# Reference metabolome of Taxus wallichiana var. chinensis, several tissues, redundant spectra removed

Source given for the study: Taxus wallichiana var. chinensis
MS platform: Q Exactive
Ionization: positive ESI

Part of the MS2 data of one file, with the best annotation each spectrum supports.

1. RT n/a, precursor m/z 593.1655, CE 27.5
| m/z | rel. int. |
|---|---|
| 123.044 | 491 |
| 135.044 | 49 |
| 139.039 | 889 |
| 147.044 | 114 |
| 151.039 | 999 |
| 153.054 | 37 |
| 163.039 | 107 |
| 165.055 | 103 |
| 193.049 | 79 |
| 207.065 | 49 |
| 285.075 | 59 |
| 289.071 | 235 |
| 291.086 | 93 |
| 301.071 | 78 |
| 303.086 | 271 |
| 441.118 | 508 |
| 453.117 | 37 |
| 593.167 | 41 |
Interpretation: Likely formula C31H28O12 ([M+H]+, ion C31H29O12+). Likely class: Flavonoids. (p = 0.98).
Ranked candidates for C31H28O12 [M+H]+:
8,8'-Methylenebiscatechin, Oc1ccc(C2Oc3c(Cc4c(O)cc(O)c5c4OC(c4ccc(O)c(O)c4)C(O)C5)c(O)cc(O)c3CC2O)cc1O (0.10)
Oc1ccc(C2Oc3cc(O)c(Cc4c(O)cc(O)c5c4OC(c4ccc(O)c(O)c4)C(O)C5)c(O)c3CC2O)cc1O (0.09)
Oc1ccc(C2Oc3cc(O)c(Cc4c(O)cc5c(c4O)CC(O)C(c4ccc(O)c(O)c4)O5)c(O)c3CC2O)cc1O (0.08)
none of these (0.73)
Annotated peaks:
m/z 593.167 C31H29O12+ (precursor)
m/z 441.118 C23H21O9+ loss of C8H8O3
m/z 303.086 C16H15O6+
m/z 301.071 C16H13O6+
m/z 291.086 C15H15O6+
m/z 289.071 C15H13O6+
m/z 207.065 C11H11O4+
m/z 193.049 C10H9O4+
m/z 165.055 C9H9O3+
m/z 163.039 C9H7O3+
m/z 151.039 C8H7O3+
m/z 147.044 C9H7O2+
m/z 139.039 C7H7O3+
m/z 135.044 C8H7O2+
m/z 123.044 C7H7O2+

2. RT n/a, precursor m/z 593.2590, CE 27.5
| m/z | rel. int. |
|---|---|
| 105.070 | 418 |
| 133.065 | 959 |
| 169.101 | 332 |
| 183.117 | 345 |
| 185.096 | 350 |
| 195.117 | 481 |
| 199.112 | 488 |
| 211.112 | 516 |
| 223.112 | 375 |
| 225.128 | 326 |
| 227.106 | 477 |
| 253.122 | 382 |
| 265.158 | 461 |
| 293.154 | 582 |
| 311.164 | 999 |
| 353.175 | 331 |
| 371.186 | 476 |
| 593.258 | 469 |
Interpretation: Ion formula C30H41O12+; adduct and structure open. (p = 0.99).
Annotated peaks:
m/z 593.258 C30H41O12+ (precursor)
m/z 371.186 C22H27O5+
m/z 353.175 C22H25O4+
m/z 311.164 C20H23O3+
m/z 293.154 C20H21O2+
m/z 265.158 C19H21O+
m/z 253.122 C17H17O2+
m/z 227.106 C15H15O2+
m/z 225.128 C16H17O+
m/z 223.112 C16H15O+
m/z 211.112 C15H15O+
m/z 199.112 C14H15O+
m/z 195.117 C15H15+
m/z 185.096 C13H13O+
m/z 183.117 C14H15+
m/z 169.101 C13H13+
m/z 133.065 C9H9O+
m/z 105.070 C8H9+

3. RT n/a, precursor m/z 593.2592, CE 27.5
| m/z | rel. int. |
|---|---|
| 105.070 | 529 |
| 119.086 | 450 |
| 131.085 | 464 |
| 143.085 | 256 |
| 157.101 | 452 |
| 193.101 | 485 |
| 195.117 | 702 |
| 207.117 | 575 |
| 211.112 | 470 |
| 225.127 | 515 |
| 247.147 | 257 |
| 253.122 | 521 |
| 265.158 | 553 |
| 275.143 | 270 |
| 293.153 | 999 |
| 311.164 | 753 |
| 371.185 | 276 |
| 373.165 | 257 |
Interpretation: Ion formula C30H41O12+; adduct and structure open. (p = 0.99).
Annotated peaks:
m/z 373.165 C21H25O6+
m/z 371.185 C22H27O5+
m/z 311.164 C20H23O3+
m/z 293.153 C20H21O2+
m/z 275.143 C20H19O+
m/z 265.158 C19H21O+
m/z 253.122 C17H17O2+
m/z 225.127 C16H17O+
m/z 211.112 C15H15O+
m/z 207.117 C16H15+
m/z 195.117 C15H15+
m/z 193.101 C15H13+
m/z 157.101 C12H13+
m/z 143.085 C11H11+
m/z 131.085 C10H11+
m/z 119.086 C9H11+
m/z 105.070 C8H9+

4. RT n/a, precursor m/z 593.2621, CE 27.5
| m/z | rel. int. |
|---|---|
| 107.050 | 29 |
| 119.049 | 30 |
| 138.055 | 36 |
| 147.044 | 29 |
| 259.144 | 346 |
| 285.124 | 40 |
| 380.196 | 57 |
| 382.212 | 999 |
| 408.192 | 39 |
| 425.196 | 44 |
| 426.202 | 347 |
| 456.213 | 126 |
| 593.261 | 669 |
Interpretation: No annotation.

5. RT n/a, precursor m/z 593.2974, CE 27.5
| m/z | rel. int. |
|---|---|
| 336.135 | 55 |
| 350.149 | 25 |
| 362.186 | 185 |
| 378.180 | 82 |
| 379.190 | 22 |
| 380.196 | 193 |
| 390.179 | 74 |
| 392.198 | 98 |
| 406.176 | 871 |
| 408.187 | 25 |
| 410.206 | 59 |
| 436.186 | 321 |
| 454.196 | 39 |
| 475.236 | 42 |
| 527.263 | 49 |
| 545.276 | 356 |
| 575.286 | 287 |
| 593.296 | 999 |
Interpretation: Not annotated.

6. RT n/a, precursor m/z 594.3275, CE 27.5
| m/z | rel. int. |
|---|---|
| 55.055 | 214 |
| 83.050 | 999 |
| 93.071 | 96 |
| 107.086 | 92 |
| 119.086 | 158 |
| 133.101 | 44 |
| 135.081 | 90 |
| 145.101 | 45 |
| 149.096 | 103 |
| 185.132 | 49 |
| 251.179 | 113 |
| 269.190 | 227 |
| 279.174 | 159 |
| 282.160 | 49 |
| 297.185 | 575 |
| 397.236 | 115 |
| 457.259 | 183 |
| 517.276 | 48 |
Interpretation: Likely formula C31H44O10 ([M+NH4]+, ion C31H48NO10+). (p = 0.99).
Ranked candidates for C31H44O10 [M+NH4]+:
CC=C(C)C(=O)OC1C(C)CC23OC2(CC(C)C3OC(C)=O)C(=O)C(C)C(OC(C)=O)C2C(C1OC(C)=O)C2(C)C (in silico) (0.05)
CC=C(C)C(=O)OC1C(C)CC23OC12CC(C)C(OC(C)=O)C(OC(C)=O)C1C(C(OC(C)=O)C(C)C3=O)C1(C)C (in silico) (0.05)
CC=C(C)C(=O)OC1C(OC(C)=O)C(C)CC23OC2(CC(C)C3OC(C)=O)C(=O)C(C)C(OC(C)=O)C2C1C2(C)C (in silico) (0.04)
none of these (0.86)
Annotated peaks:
m/z 457.259 C27H37O6+ loss of C4H11NO4
m/z 297.185 C20H25O2+
m/z 279.174 C20H23O+
m/z 269.190 C19H25O+
m/z 251.179 C19H23+
m/z 185.132 C14H17+
m/z 149.096 C10H13O+
m/z 145.101 C11H13+
m/z 135.081 C9H11O+
m/z 133.101 C10H13+
m/z 119.086 C9H11+
m/z 107.086 C8H11+
m/z 93.071 C7H9+
m/z 83.050 C5H7O+
m/z 55.055 C4H7+

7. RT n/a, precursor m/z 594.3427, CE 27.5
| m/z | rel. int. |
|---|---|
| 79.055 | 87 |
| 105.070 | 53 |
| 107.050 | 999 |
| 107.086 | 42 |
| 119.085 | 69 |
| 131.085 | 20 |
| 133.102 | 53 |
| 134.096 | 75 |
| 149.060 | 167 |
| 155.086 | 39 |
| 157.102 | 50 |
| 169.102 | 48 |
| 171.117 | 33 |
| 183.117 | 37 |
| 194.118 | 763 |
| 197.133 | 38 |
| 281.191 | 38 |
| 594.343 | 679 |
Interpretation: Ion formula C35H48NO7+; adduct and structure open. Likely class: Prenol lipids. (p = 1.00).
Annotated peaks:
m/z 594.343 C35H48NO7+ (precursor)
m/z 194.118 C11H16NO2+
m/z 169.102 C13H13+
m/z 157.102 C12H13+
m/z 149.060 C9H9O2+
m/z 134.096 C9H12N+
m/z 133.102 C10H13+
m/z 119.085 C9H11+
m/z 107.086 C8H11+
m/z 107.050 C7H7O+
m/z 105.070 C8H9+
m/z 79.055 C6H7+

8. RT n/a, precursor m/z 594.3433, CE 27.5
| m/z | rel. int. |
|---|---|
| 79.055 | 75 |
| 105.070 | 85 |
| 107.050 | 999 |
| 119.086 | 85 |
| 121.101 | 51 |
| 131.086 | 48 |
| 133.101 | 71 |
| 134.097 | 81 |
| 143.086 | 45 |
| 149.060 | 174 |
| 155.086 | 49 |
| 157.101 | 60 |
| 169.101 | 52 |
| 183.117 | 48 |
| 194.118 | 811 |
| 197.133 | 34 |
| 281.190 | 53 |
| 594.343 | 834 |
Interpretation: Ion formula C35H48NO7+; adduct and structure open. Likely class: Prenol lipids. (p = 1.00).
Annotated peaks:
m/z 594.343 C35H48NO7+ (precursor)
m/z 281.190 C20H25O+
m/z 194.118 C11H16NO2+
m/z 183.117 C14H15+
m/z 169.101 C13H13+
m/z 157.101 C12H13+
m/z 155.086 C12H11+
m/z 149.060 C9H9O2+
m/z 143.086 C11H11+
m/z 134.097 C9H12N+
m/z 133.101 C10H13+
m/z 131.086 C10H11+
m/z 121.101 C9H13+
m/z 119.086 C9H11+
m/z 107.050 C7H7O+
m/z 105.070 C8H9+
m/z 79.055 C6H7+

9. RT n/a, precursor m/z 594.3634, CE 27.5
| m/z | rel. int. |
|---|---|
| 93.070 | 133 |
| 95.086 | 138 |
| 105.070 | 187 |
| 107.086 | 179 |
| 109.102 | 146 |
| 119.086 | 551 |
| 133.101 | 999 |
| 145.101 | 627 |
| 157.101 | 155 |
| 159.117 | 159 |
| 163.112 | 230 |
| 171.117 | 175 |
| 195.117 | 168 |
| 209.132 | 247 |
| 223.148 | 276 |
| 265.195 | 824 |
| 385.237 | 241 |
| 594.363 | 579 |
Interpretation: Likely formula C32H48O9 ([M+NH4]+, ion C32H52NO9+). (p = 0.98).
Annotated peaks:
m/z 594.363 C32H52NO9+ (precursor)
m/z 385.237 C24H33O4+
m/z 265.195 C20H25+
m/z 223.148 C17H19+
m/z 209.132 C16H17+
m/z 195.117 C15H15+
m/z 171.117 C13H15+
m/z 163.112 C11H15O+
m/z 159.117 C12H15+
m/z 157.101 C12H13+
m/z 145.101 C11H13+
m/z 133.101 C10H13+
m/z 119.086 C9H11+
m/z 109.102 C8H13+
m/z 107.086 C8H11+
m/z 105.070 C8H9+
m/z 95.086 C7H11+
m/z 93.070 C7H9+

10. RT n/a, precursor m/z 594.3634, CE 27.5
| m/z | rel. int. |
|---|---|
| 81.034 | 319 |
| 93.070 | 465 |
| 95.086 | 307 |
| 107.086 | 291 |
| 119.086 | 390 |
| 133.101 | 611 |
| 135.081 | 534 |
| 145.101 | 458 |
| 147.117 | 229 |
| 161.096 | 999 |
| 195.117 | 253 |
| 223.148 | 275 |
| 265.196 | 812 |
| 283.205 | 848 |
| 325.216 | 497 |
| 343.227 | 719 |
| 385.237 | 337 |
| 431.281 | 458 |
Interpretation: Ion formula C32H52NO9+; adduct and structure open. (p = 0.99).
Annotated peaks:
m/z 431.281 C29H37NO2+•
m/z 385.237 C24H33O4+
m/z 343.227 C22H31O3+
m/z 325.216 C22H29O2+
m/z 283.205 C20H27O+
m/z 265.196 C20H25+
m/z 223.148 C17H19+
m/z 195.117 C15H15+
m/z 161.096 C11H13O+
m/z 147.117 C11H15+
m/z 145.101 C11H13+
m/z 135.081 C9H11O+
m/z 133.101 C10H13+
m/z 119.086 C9H11+
m/z 107.086 C8H11+
m/z 95.086 C7H11+
m/z 93.070 C7H9+
m/z 81.034 C5H5O+

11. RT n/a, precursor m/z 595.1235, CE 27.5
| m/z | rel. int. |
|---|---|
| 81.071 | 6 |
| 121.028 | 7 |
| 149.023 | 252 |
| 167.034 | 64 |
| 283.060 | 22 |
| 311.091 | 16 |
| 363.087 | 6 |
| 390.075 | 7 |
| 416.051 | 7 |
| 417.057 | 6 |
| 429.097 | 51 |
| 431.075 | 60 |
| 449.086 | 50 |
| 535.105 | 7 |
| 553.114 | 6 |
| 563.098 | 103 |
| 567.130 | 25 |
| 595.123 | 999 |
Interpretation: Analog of Ginkgetin (COc1cc(O)c2c(=O)cc(-c3ccc(OC)c(-c4c(O)cc(O)c5c(=O)cc(-c6ccc(O)cc6)oc45)c3)oc2c1); mass difference +27.9949, +CO. (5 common, 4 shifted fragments) So [M+H]+ of C33H22O11. Treat the relationship as a lead only.
Annotated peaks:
m/z 595.123 C33H23O11+ (precursor)
m/z 567.130 C32H23O10+ loss of CO
m/z 563.098 C32H19O10+ loss of CH4O
m/z 429.097 C25H17O7+ loss of C8H6O4
m/z 363.087 C21H15O6+
m/z 311.091 C18H15O5+
m/z 283.060 C16H11O5+
m/z 167.034 C8H7O4+
m/z 149.023 C8H5O3+
m/z 121.028 C7H5O2+

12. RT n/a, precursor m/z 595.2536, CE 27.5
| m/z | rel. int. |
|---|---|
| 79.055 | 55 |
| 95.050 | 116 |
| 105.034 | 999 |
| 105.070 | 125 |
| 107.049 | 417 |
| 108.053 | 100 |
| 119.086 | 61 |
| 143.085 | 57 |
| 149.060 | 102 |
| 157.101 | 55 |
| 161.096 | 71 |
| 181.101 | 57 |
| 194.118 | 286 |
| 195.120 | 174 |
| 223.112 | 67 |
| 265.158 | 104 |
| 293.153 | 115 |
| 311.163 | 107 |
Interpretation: Ion formula C33H39O10+; adduct and structure open. (p = 0.98).
Annotated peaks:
m/z 311.163 C20H23O3+
m/z 293.153 C20H21O2+
m/z 265.158 C19H21O+
m/z 223.112 C16H15O+
m/z 181.101 C14H13+
m/z 161.096 C11H13O+
m/z 157.101 C12H13+
m/z 149.060 C9H9O2+
m/z 143.085 C11H11+
m/z 119.086 C9H11+
m/z 107.049 C7H7O+
m/z 105.070 C8H9+
m/z 105.034 C7H5O+
m/z 95.050 C6H7O+
m/z 79.055 C6H7+

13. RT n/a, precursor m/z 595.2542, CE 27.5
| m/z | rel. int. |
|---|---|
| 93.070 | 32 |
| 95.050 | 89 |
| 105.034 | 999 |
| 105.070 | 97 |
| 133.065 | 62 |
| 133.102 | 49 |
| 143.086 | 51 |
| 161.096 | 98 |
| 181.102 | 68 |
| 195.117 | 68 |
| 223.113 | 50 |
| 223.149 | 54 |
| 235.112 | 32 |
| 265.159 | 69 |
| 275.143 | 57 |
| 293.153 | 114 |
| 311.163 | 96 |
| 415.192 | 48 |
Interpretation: Ion formula C33H39O10+; adduct and structure open. (p = 0.98).
Annotated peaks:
m/z 415.192 C27H27O4+ loss of C6H12O6
m/z 293.153 C20H21O2+
m/z 275.143 C20H19O+
m/z 265.159 C19H21O+
m/z 223.149 C17H19+
m/z 223.113 C16H15O+
m/z 195.117 C15H15+
m/z 181.102 C14H13+
m/z 161.096 C11H13O+
m/z 143.086 C11H11+
m/z 133.102 C10H13+
m/z 133.065 C9H9O+
m/z 105.070 C8H9+
m/z 105.034 C7H5O+
m/z 95.050 C6H7O+

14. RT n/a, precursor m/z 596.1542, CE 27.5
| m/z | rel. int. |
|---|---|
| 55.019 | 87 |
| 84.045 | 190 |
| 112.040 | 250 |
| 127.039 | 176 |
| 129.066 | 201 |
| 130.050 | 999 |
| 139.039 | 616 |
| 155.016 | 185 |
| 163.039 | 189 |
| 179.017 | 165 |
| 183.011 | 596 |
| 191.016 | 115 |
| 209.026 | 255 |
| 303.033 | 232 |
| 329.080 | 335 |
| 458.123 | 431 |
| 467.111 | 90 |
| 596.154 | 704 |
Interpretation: Likely formula C25H29N3O12S ([M+H]+, ion C25H30N3O12S+). Likely class: Carboxylic acids and derivatives. (p = 0.97).
Ranked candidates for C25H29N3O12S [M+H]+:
NC(CCC(=O)NC(CSc1cc(C2Oc3cc(O)cc(O)c3CC2O)cc(O)c1O)C(=O)NCC(=O)O)C(=O)O (in silico) (0.06)
NC(CCC(=O)NC(CSc1c(C2Oc3cc(O)cc(O)c3CC2O)ccc(O)c1O)C(=O)NCC(=O)O)C(=O)O (in silico) (0.05)
none of these (0.89)
Annotated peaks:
m/z 596.154 C25H30N3O12S+ (precursor)
m/z 467.111 C20H23N2O9S+ loss of C5H7NO3
m/z 458.123 C18H24N3O9S+ loss of C7H6O3
m/z 329.080 C13H17N2O6S+
m/z 303.033 C15H11O5S+
m/z 209.026 C10H9O3S+
m/z 191.016 C10H7O2S+
m/z 183.011 C8H7O3S+
m/z 179.017 C9H7O2S+
m/z 163.039 C9H7O3+
m/z 155.016 C7H7O2S+
m/z 139.039 C7H7O3+
m/z 130.050 C5H8NO3+
m/z 129.066 C5H9N2O2+
m/z 127.039 C6H7O3+
m/z 112.040 C5H6NO2+
m/z 84.045 C4H6NO+
m/z 55.019 C3H3O+

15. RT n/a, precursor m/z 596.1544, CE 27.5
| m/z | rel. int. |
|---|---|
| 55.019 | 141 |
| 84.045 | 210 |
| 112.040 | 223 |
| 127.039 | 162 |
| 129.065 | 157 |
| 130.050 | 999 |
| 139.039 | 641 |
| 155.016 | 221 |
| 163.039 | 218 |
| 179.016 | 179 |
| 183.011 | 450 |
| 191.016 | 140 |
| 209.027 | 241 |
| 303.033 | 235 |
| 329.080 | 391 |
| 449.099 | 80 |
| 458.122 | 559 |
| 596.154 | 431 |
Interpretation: Likely formula C25H29N3O12S ([M+H]+, ion C25H30N3O12S+). Likely class: Carboxylic acids and derivatives. (p = 0.98).
Ranked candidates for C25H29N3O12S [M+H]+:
NC(CCC(=O)NC(CSc1cc(C2Oc3cc(O)cc(O)c3CC2O)cc(O)c1O)C(=O)NCC(=O)O)C(=O)O (in silico) (0.06)
NC(CCC(=O)NC(CSc1c(C2Oc3cc(O)cc(O)c3CC2O)ccc(O)c1O)C(=O)NCC(=O)O)C(=O)O (in silico) (0.05)
none of these (0.89)
Annotated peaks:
m/z 596.154 C25H30N3O12S+ (precursor)
m/z 458.122 C18H24N3O9S+ loss of C7H6O3
m/z 449.099 C23H17N2O8+ loss of C2H13NO4S
m/z 329.080 C13H17N2O6S+
m/z 303.033 C15H11O5S+
m/z 209.027 C10H9O3S+
m/z 191.016 C10H7O2S+
m/z 183.011 C8H7O3S+
m/z 179.016 C9H7O2S+
m/z 163.039 C9H7O3+
m/z 155.016 C7H7O2S+
m/z 139.039 C7H7O3+
m/z 130.050 C5H8NO3+
m/z 129.065 C5H9N2O2+
m/z 127.039 C6H7O3+
m/z 112.040 C5H6NO2+
m/z 84.045 C4H6NO+
m/z 55.019 C3H3O+

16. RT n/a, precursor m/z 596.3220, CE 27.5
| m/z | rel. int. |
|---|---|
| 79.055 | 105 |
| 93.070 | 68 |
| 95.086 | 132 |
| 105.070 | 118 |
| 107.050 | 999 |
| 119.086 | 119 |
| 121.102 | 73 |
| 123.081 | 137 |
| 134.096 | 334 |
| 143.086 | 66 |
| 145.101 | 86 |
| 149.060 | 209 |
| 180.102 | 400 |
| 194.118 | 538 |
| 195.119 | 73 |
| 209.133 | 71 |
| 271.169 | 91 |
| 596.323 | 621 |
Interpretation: Likely formula C34H45NO8 ([M+H]+, ion C34H46NO8+). (p = 0.99).
Annotated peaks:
m/z 596.323 C34H46NO8+ (precursor)
m/z 271.169 C18H23O2+
m/z 209.133 C16H17+
m/z 194.118 C11H16NO2+
m/z 180.102 C10H14NO2+
m/z 149.060 C9H9O2+
m/z 145.101 C11H13+
m/z 143.086 C11H11+
m/z 134.096 C9H12N+
m/z 123.081 C8H11O+
m/z 121.102 C9H13+
m/z 119.086 C9H11+
m/z 107.050 C7H7O+
m/z 105.070 C8H9+
m/z 95.086 C7H11+
m/z 93.070 C7H9+
m/z 79.055 C6H7+

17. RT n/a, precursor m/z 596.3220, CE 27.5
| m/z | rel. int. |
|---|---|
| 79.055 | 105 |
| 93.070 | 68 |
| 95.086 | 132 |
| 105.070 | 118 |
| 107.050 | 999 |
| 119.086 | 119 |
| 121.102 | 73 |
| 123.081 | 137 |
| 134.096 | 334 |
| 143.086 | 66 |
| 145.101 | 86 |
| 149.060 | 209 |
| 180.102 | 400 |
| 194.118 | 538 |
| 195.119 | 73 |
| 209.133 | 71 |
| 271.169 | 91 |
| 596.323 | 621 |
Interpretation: Likely formula C34H45NO8 ([M+H]+, ion C34H46NO8+). (p = 0.99).
Annotated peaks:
m/z 596.323 C34H46NO8+ (precursor)
m/z 271.169 C18H23O2+
m/z 209.133 C16H17+
m/z 194.118 C11H16NO2+
m/z 180.102 C10H14NO2+
m/z 149.060 C9H9O2+
m/z 145.101 C11H13+
m/z 143.086 C11H11+
m/z 134.096 C9H12N+
m/z 123.081 C8H11O+
m/z 121.102 C9H13+
m/z 119.086 C9H11+
m/z 107.050 C7H7O+
m/z 105.070 C8H9+
m/z 95.086 C7H11+
m/z 93.070 C7H9+
m/z 79.055 C6H7+

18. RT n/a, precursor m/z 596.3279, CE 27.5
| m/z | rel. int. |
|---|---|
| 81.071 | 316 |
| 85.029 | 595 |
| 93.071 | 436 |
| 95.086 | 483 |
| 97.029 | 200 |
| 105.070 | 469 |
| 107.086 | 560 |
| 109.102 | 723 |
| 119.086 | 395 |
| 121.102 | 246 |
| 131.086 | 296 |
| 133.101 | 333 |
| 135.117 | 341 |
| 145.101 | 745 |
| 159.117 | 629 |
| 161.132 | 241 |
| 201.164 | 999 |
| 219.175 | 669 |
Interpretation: Likely formula C27H46O13 ([M+NH4]+, ion C27H50NO13+). Likely class: Prenol lipids. (p = 0.98).
Annotated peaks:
m/z 219.175 C15H23O+
m/z 201.164 C15H21+
m/z 161.132 C12H17+
m/z 159.117 C12H15+
m/z 145.101 C11H13+
m/z 135.117 C10H15+
m/z 133.101 C10H13+
m/z 131.086 C10H11+
m/z 121.102 C9H13+
m/z 119.086 C9H11+
m/z 109.102 C8H13+
m/z 107.086 C8H11+
m/z 105.070 C8H9+
m/z 97.029 C5H5O2+
m/z 95.086 C7H11+
m/z 93.071 C7H9+
m/z 85.029 C4H5O2+
m/z 81.071 C6H9+

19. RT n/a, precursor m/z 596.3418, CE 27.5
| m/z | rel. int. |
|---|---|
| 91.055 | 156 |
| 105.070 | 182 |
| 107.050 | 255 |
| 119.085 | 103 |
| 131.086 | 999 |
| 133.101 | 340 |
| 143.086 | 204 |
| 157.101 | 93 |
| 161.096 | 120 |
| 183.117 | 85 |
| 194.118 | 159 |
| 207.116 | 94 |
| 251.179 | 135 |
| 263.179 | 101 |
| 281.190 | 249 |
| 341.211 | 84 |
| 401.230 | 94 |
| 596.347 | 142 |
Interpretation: Likely formula C31H46O10 ([M+NH4]+, ion C31H50NO10+). Likely class: Prenol lipids. (p = 0.98).
Annotated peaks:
m/z 596.347 C31H50NO10+ (precursor)
m/z 341.211 C22H29O3+
m/z 281.190 C20H25O+
m/z 263.179 C20H23+
m/z 251.179 C19H23+
m/z 194.118 C11H16NO2+
m/z 183.117 C14H15+
m/z 161.096 C11H13O+
m/z 157.101 C12H13+
m/z 143.086 C11H11+
m/z 133.101 C10H13+
m/z 131.086 C10H11+
m/z 119.085 C9H11+
m/z 107.050 C7H7O+
m/z 105.070 C8H9+
m/z 91.055 C7H7+

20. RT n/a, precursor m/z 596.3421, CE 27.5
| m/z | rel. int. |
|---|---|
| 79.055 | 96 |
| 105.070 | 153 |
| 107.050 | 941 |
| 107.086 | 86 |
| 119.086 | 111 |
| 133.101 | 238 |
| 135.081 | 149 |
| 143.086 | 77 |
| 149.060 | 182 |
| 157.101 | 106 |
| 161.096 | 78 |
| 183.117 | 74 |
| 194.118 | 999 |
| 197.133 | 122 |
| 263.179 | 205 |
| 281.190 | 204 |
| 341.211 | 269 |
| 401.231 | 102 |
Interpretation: Ion formula C31H50NO10+; adduct and structure open. Likely class: Prenol lipids. (p = 0.99).
Annotated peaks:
m/z 341.211 C22H29O3+
m/z 281.190 C20H25O+
m/z 263.179 C20H23+
m/z 197.133 C15H17+
m/z 194.118 C11H16NO2+
m/z 183.117 C14H15+
m/z 161.096 C11H13O+
m/z 157.101 C12H13+
m/z 149.060 C9H9O2+
m/z 143.086 C11H11+
m/z 135.081 C9H11O+
m/z 133.101 C10H13+
m/z 119.086 C9H11+
m/z 107.086 C8H11+
m/z 107.050 C7H7O+
m/z 105.070 C8H9+
m/z 79.055 C6H7+
